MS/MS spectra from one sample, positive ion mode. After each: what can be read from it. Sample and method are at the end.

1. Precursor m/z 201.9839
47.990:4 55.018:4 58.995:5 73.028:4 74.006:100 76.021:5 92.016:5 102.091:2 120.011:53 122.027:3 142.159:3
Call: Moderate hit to Cysteine-S-sulfate, NC(CSS(=O)(=O)O)C(=O)O; C3H7NO5S2 as [M+H]+. The formula is firmer than the structure. It comes off at 461 s. CE 35.
Peaks: 120.011: C3H6NO2S+; 92.016: C2H6NOS+; 74.006: C2H4NS+; 73.028: C3H5O2+; 55.018: C3H3O+

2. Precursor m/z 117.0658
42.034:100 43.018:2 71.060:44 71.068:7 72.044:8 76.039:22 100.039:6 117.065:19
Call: Ion C4H9N2O2+, likely [M+H]+ of C4H8N2O2; structure open. Estimated probability 0.99. It comes off at 463 s. CE 35.
Structure candidates for C4H8N2O2 [M+H]+, most likely first: 2-(1-aminoethylideneamino)acetic acid, CC(N)=NCC(=O)O 0.47; something else 0.53
Peaks: 117.065: C4H9N2O2+ (precursor); 100.039: C4H6NO2+; 76.039: C2H6NO2+; 72.044: C3H6NO+; 71.060: C3H7N2+; 42.034: C2H4N+

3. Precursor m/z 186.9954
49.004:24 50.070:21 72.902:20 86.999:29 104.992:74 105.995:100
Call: Unknown. It comes off at 464 s. CE 35.

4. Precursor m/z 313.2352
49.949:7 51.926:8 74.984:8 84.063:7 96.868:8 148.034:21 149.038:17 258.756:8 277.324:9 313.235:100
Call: No confident match or formula. It comes off at 465 s. CE 35.

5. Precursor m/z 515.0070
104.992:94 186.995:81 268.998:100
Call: Unknown. It comes off at 465 s. CE 35.

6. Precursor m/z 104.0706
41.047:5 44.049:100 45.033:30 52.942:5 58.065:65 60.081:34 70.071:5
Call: Ion C4H10NO2+, likely [M+H]+ of C4H9NO2; structure open. Estimated probability 0.98. It comes off at 466 s. CE 35.
Structure candidates for C4H9NO2 [M+H]+, most likely first: 3-aminoisobutanoic acid, CC(CN)C(=O)O 0.11; Methyl L-alaninate, COC(=O)C(C)N 0.10; N-Methyl-alanine, CNC(C)C(=O)O 0.03; something else 0.76
Peaks: 60.081: C3H10N+; 58.065: C3H8N+; 45.033: C2H5O+; 44.049: C2H6N+

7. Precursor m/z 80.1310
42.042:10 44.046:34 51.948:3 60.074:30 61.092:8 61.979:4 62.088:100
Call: Unassigned. It comes off at 467 s. CE 35.

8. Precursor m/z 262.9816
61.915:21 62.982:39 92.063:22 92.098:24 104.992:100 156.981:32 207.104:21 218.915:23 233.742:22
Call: Not annotated. It comes off at 467 s. CE 35.

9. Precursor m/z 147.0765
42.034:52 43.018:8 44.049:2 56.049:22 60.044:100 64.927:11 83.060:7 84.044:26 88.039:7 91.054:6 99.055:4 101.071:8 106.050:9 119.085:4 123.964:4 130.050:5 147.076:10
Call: Ion C5H11N2O3+, likely [M+H]+ of C5H10N2O3; structure open. Class: Carboxylic acids and derivatives. Estimated probability 0.96. It comes off at 480 s. CE 35.
Structure candidates for C5H10N2O3 [M+H]+, most likely first: 2-(1-aminoethylideneamino)-3-hydroxypropanoic acid, CC(N)=NC(CO)C(=O)O 0.31; ethanimidoyl 2-amino-2-hydroxypropanoate, CC(=N)OC(=O)C(C)(N)O 0.05; CC(=N)OCC(N)C(=O)O (in silico) 0.04; something else 0.60
Peaks: 147.076: C5H11N2O3+ (precursor); 130.050: C5H8NO3+; 106.050: C3H8NO3+; 101.071: C4H9N2O+; 99.055: C4H7N2O+; 88.039: C3H6NO2+; 84.044: C4H6NO+; 83.060: C4H7N2+; 60.044: C2H6NO+; 56.049: C3H6N+; 43.018: C2H3O+; 42.034: C2H4N+

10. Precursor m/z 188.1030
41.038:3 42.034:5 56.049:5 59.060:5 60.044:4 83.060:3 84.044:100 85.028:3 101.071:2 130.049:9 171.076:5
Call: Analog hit: NIO | CC(N)=NCCCC(N)C(=O)O | [M+H]+ | delta +13.9793 | +O -H2. 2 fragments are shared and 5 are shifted. So [M+H]+ of C7H13N3O3. Most simply CH2 oxidized to a carbonyl, position undetermined. Treat the relationship as a lead only. It comes off at 481 s. CE 35.
Peaks: 171.076: C7H11N2O3+; 130.049: C5H8NO3+; 85.028: C4H5O2+; 84.044: C4H6NO+; 59.060: C2H7N2+; 42.034: C2H4N+; 41.038: C3H5+

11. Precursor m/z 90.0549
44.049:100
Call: The ion is C3H8NO2+. Possibly formed in the source. Estimated probability 1.00. It comes off at 487 s. CE 35.
Peaks: 44.049: C2H6N+

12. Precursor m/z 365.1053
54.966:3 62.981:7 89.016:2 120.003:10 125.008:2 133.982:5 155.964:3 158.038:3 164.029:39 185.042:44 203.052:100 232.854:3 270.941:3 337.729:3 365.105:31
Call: Tentative composition C12H22NaO11+. Estimated probability 0.90. It comes off at 495 s. CE 35.
Peaks: 365.105: C12H22NaO11+ (precursor); 203.052: C6H12NaO6+; 185.042: C6H10NaO5+

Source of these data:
Sample origin: Homo sapiens
Instrument: Thermo Orbitrap Fusion Lumos Tribrid
Method: HILIC positive
Time: day 28 after CAR T infusion
Clinical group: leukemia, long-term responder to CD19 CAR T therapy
Material: bone marrow serum
Treatment: CD19 CAR T cell therapy
Sample: outcome: Long-term responders
Dataset: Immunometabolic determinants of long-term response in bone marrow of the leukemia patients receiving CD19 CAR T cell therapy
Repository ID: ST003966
